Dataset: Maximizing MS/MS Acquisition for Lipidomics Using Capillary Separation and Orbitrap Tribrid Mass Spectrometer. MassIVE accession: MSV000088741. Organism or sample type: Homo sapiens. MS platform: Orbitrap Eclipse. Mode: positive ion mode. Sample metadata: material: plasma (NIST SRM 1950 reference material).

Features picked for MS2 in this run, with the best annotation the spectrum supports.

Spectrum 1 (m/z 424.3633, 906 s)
57.070 | 13 (C4H9+)
60.081 | 4
69.070 | 3
71.085 | 12 (C5H11+)
85.028 | 26 (C4H5O2+)
85.101 | 12 (C6H13+)
87.044 | 2
89.059 | 97
95.085 | 3
97.100 | 3
99.044 | 19 (C5H7O2+)
133.086 | 100
151.096 | 5 (C6H15O4+)
177.112 | 14
195.122 | 9 (C8H19O5+)
239.121 | 4
239.149 | 77 (C10H23O6+)
281.305 | 2
308.991 | 3
407.335 | 2
-> Laureth-5, CCCCCCCCCCCCOCCOCCOCCOCCOCCO or a close isomer (C22H46O6, [M+NH4]+).
Candidates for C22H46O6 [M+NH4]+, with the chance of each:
Laureth-5, CCCCCCCCCCCCOCCOCCOCCOCCOCCO: 39%
something else: 61%

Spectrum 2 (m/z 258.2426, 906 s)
57.070 | 31 (C4H9+)
58.065 | 12 (C3H8N+)
62.060 | 24 (C2H8NO+)
69.069 | 4
71.085 | 12 (C5H11+)
72.044 | 27 (C3H6NO+)
85.101 | 5 (C6H13+)
86.060 | 3
90.055 | 3
104.107 | 5 (C5H14NO+)
212.237 | 13 (C14H30N+ loss of CH2O2)
230.247 | 100 (C14H32NO+ loss of CO)
240.232 | 34 (C15H30NO+ loss of H2O)
258.242 | 23 (C15H32NO2+ precursor)
-> Ion C15H32NO2+, likely [M+H]+ of C15H31NO2; structure open.
Candidates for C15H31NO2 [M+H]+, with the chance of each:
CCCCCCCCCCCCN(C=O)CCO (in silico): 20%
something else: 80%

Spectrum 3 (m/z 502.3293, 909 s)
62.060 | 5 (C2H8NO+)
71.086 | 23 (C5H11+)
85.101 | 16 (C6H13+)
86.096 | 34 (C5H12N+)
87.044 | 8 (C4H7O2+)
89.060 | 100
93.070 | 4 (C7H9+)
121.065 | 42 (C8H9O+)
125.000 | 5 (C2H6O4P+)
133.086 | 93
147.080 | 10 (C10H11O+)
149.096 | 6 (C10H13O+)
163.015 | 9 (C5H8O4P+)
165.091 | 58 (C10H13O2+)
177.112 | 23
203.179 | 5 (C15H23+)
209.117 | 23 (C12H17O3+)
247.205 | 28 (C17H27O+)
271.153 | 8
291.231 | 58 (C19H31O2+)
315.180 | 6
330.278 | 4 (C22H36NO+)
335.257 | 6 (C21H35O3+)
359.206 | 56
361.273 | 23 (C23H37O3+)
443.255 | 10 (C23H40O6P+ loss of C3H9N)
485.346 | 16
502.328 | 62 (C26H49NO6P+ precursor)
-> Composition C26H49NO6P+; not identified further. Another ion of the same compound would help confirm this.

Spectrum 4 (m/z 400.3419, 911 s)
60.081 | 10 (C3H10N+)
85.028 | 100 (C4H5O2+)
144.101 | 3
239.236 | 3
341.268 | 7 (C20H37O4+ loss of C3H9N)
400.342 | 29 (C23H46NO4+ precursor)
-> Composition C23H46NO4+; not identified further.

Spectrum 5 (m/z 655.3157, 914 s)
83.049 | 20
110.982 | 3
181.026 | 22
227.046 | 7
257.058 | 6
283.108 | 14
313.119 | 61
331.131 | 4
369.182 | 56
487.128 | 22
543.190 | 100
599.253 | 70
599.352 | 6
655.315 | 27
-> Unassigned.

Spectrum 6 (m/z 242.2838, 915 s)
57.070 | 100 (C4H9+)
71.085 | 54 (C5H11+)
85.101 | 27 (C6H13+)
242.284 | 21 (C16H36N+ precursor)
-> Composition C16H36N+; not identified further.

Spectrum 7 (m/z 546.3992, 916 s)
71.086 | 17 (C5H11+)
85.101 | 16 (C6H13+)
87.044 | 11 (C4H7O2+)
89.060 | 93
104.107 | 6
107.070 | 3
121.065 | 28 (C8H9O+)
131.070 | 4 (C6H11O3+)
133.086 | 100
147.080 | 10 (C10H11O+)
149.096 | 5 (C10H13O+)
163.112 | 4
165.091 | 38 (C10H13O2+)
177.112 | 25
184.073 | 13 (C9H12O4+•)
191.107 | 5 (C12H15O2+)
193.122 | 3
209.117 | 20 (C12H17O3+)
211.133 | 4
221.139 | 3
247.206 | 30 (C17H27O+)
273.221 | 5 (C19H29O+)
291.232 | 61 (C19H31O2+)
315.180 | 5 (C16H27O6+)
335.258 | 10
359.206 | 4
403.233 | 27 (C20H35O8+)
529.373 | 16 (C29H53O8+ loss of NH3)
-> Composition C29H56NO8+; not identified further. Class: Benzene and substituted derivatives.

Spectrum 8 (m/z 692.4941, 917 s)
73.955 | 7
85.101 | 14 (C6H13+)
87.044 | 23 (C4H7O2+)
89.059 | 100 (C4H9O2+)
133.086 | 84 (C6H13O3+)
134.089 | 14
147.080 | 8 (C10H11O+)
154.123 | 11
165.091 | 18 (C10H13O2+)
177.112 | 27 (C8H17O4+)
181.230 | 8
185.963 | 8
193.159 | 8 (C13H21O+)
249.800 | 8
261.221 | 12 (C18H29O+)
262.225 | 21
305.248 | 27 (C20H33O2+)
306.250 | 31
306.289 | 9
407.744 | 9
536.007 | 11
-> Ion C36H70NO11+, likely [M+NH4]+ of C36H66O11; structure open.
Candidates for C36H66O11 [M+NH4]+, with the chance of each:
CCCCCCCCCCc1ccc(OCCOCCOCCOCCOCCOCCOCCOCCOCCOCCO)cc1 (in silico): 11%
CCCCCCCCCCc1ccccc1OCCOCCOCCOCCOCCOCCOCCOCCOCCOCCO: 3%
something else: 86%

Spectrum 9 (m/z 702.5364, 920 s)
69.070 | 4
71.085 | 25 (C5H11+)
83.086 | 4 (C6H11+)
85.101 | 30 (C6H13+)
87.044 | 10 (C4H7O2+)
89.059 | 100 (C4H9O2+)
97.101 | 4 (C7H13+)
111.117 | 4
117.091 | 11 (C6H13O2+)
118.988 | 3
133.086 | 83 (C6H13O3+)
174.836 | 3
177.112 | 24 (C8H17O4+)
184.073 | 6
221.138 | 9 (C10H21O5+)
271.263 | 5 (C17H35O2+)
496.894 | 4
514.800 | 3
-> Ion C35H76NO12+, likely [M+NH4]+ of C35H72O12; structure open.
Candidates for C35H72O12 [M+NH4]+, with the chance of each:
CCCCCCCCCCCCCOCCOCCOCCOCCOCCOCCOCCOCCOCCOCCOCCO: 30%
CC(C)CCCCCCCCCCOCCOCCOCCOCCOCCOCCOCCOCCOCCOCCOCCO: 8%
something else: 62%

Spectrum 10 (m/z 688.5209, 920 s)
71.085 | 2 (C5H11+)
87.044 | 10 (C4H7O2+)
89.059 | 100 (C4H9O2+)
117.091 | 2 (C6H13O2+)
131.070 | 4 (C6H11O3+)
133.085 | 94 (C6H13O3+)
175.095 | 3 (C8H15O4+)
177.111 | 29 (C8H17O4+)
221.138 | 4 (C10H21O5+)
242.284 | 3
459.279 | 2
503.305 | 12 (C22H47O12+)
-> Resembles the [M+NH4]+ spectrum of Polidocanol (CCCCCCCCCCCCOCCOCCOCCOCCOCCOCCOCCOCCOCCO, m/z 600.4681); the precursor differs by +C4H8O2. That gives C34H70O12 ([M+NH4]+). The link is tentative.

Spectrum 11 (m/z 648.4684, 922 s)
71.085 | 11 (C5H11+)
85.101 | 15 (C6H13+)
87.044 | 19 (C4H7O2+)
89.059 | 100
90.063 | 11
118.887 | 5
121.065 | 12 (C8H9O+)
131.070 | 9 (C6H11O3+)
133.085 | 89
134.089 | 17
136.052 | 6
147.080 | 9 (C10H11O+)
163.111 | 6 (C11H15O+)
165.091 | 19 (C10H13O2+)
177.112 | 23
178.114 | 6
209.116 | 9 (C12H17O3+)
242.284 | 5 (C16H36N+)
255.160 | 6
261.220 | 14 (C18H29O+)
262.225 | 14
305.247 | 33 (C20H33O2+)
306.251 | 39
349.273 | 6 (C22H37O3+)
405.346 | 5
451.324 | 4 (C23H47O8+)
-> Ion C34H66NO10+, likely [M+NH4]+ of C34H62O10; structure open.

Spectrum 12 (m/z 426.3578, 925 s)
57.070 | 9 (C4H9+)
60.081 | 6 (C3H10N+)
69.070 | 3
71.086 | 19 (C5H11+)
81.070 | 5 (C6H9+)
85.028 | 51 (C4H5O2+)
86.032 | 10
95.086 | 3
97.065 | 2
97.101 | 3
111.117 | 3
121.101 | 19 (C9H13+)
139.112 | 47 (C9H15O+)
149.096 | 5 (C10H13O+)
157.122 | 3
167.106 | 3
185.117 | 83 (C10H17O3+)
203.128 | 100 (C10H19O4+)
-> Best ion formula, uncertain: C25H48NO4+.

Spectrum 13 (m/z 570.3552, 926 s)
71.085 | 7 (C5H11+)
85.101 | 6 (C6H13+)
86.096 | 4
89.059 | 22
104.107 | 20 (C5H14NO+)
133.086 | 22
177.112 | 8
184.073 | 100 (C5H15NO4P+)
371.229 | 3
570.357 | 3 (C30H53NO7P+ precursor)
-> Lipid: LPC 22:5 (C30H52NO7P, [M+H]+). The chain is known only by its carbons and double bonds.

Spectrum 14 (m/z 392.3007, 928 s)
57.070 | 4 (C4H9+)
71.085 | 5 (C5H11+)
99.044 | 2
136.052 | 9
143.106 | 87 (C8H15O2+)
149.023 | 22
150.027 | 13
171.138 | 100 (C10H19O2+)
202.107 | 2
-> Ion C20H42NO6+, likely [M+NH4]+ of C20H38O6; structure open.
Candidates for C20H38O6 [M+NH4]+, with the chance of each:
2-[2-(2-hexanoyloxyethoxy)ethoxy]ethyl octanoate, CCCCCCCC(=O)OCCOCCOCCOC(=O)CCCCC: 27%
2-[2-(2-hexanoyloxyethoxy)ethoxy]ethyl 2-ethylhexanoate, CCCCCC(=O)OCCOCCOCCOC(=O)C(CC)CCCC: 14%
CCCCC(CC)C(=O)OCCOCCOCCOC(=O)C(CC)CC (in silico): 3%
something else: 56%

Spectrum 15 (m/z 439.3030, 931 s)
57.070 | 3 (C4H9+)
61.964 | 3
71.085 | 6 (C5H11+)
85.101 | 3 (C6H13+)
89.059 | 10
95.085 | 5 (C7H11+)
133.086 | 9
239.150 | 5
379.282 | 32 (C21H40NaO4+ loss of C2H4O2)
384.842 | 3
414.778 | 3
422.357 | 4
439.303 | 100 (C23H44NaO6+ precursor)
-> Ion C23H44NaO6+, likely [M+Na]+ of C23H44O6; structure open.

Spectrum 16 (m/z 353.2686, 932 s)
57.070 | 20 (C4H9+)
69.070 | 6 (C5H9+)
71.085 | 27 (C5H11+)
81.070 | 4 (C6H9+)
85.101 | 14 (C6H13+)
89.059 | 36
93.069 | 12 (C7H9+)
95.085 | 7 (C7H11+)
99.044 | 6 (C5H7O2+)
105.069 | 6
109.101 | 8 (C8H13+)
121.064 | 100 (C8H9O+)
123.117 | 7 (C9H15+)
133.085 | 8
139.075 | 10 (C8H11O2+)
147.080 | 8 (C10H11O+)
165.048 | 13
165.090 | 35 (C10H13O2+)
227.128 | 6 (C12H19O4+)
241.098 | 12
297.161 | 17
-> Ion C21H37O4+, likely [M+H]+ of C21H36O4; structure open.
Candidates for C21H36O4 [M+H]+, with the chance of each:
2-[2-[2-(4-nonylphenoxy)ethoxy]ethoxy]ethanol, CCCCCCCCCc1ccc(OCCOCCOCCO)cc1: 19%
CCCCCCC(C)(C)c1ccc(OCCOCCOCCO)cc1: 7%
something else: 74%

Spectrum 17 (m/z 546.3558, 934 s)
86.096 | 6 (C5H12N+)
104.107 | 77 (C5H14NO+)
105.110 | 16
184.073 | 100 (C5H15NO4P+)
185.076 | 22
529.347 | 7
-> Fragments are those of a lysophosphatidylcholine. Mass fits LPC 20:3, C28H52NO7P, as [M+H]+.

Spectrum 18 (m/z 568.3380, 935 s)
86.096 | 12 (C5H12N+)
104.107 | 100 (C5H14NO+)
146.982 | 15 (C2H5NaO4P+)
184.073 | 3
363.290 | 3
385.271 | 2
509.264 | 54 (C25H43NaO7P+ loss of C3H9N)
568.337 | 9 (C28H52NNaO7P+ precursor)
-> Ion C28H52NNaO7P+, likely [M+Na]+ of C28H52NO7P; structure open. Class: Glycerophospholipids.

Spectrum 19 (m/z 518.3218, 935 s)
86.096 | 22 (C5H12N+)
104.107 | 3
146.981 | 100 (C2H5NaO4P+)
164.992 | 2
313.273 | 53 (C19H37O3+)
335.255 | 3
459.247 | 54 (C21H41NaO7P+ loss of C3H9N)
518.321 | 21 (C24H50NNaO7P+ precursor)
-> Composition C24H50NNaO7P+; not identified further.

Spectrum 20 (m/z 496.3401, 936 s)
86.096 | 3
184.073 | 100 (C5H15NO4P+)
185.077 | 42
186.078 | 34
-> Composition C24H51NO7P+; not identified further. Class: Glycerophospholipids.
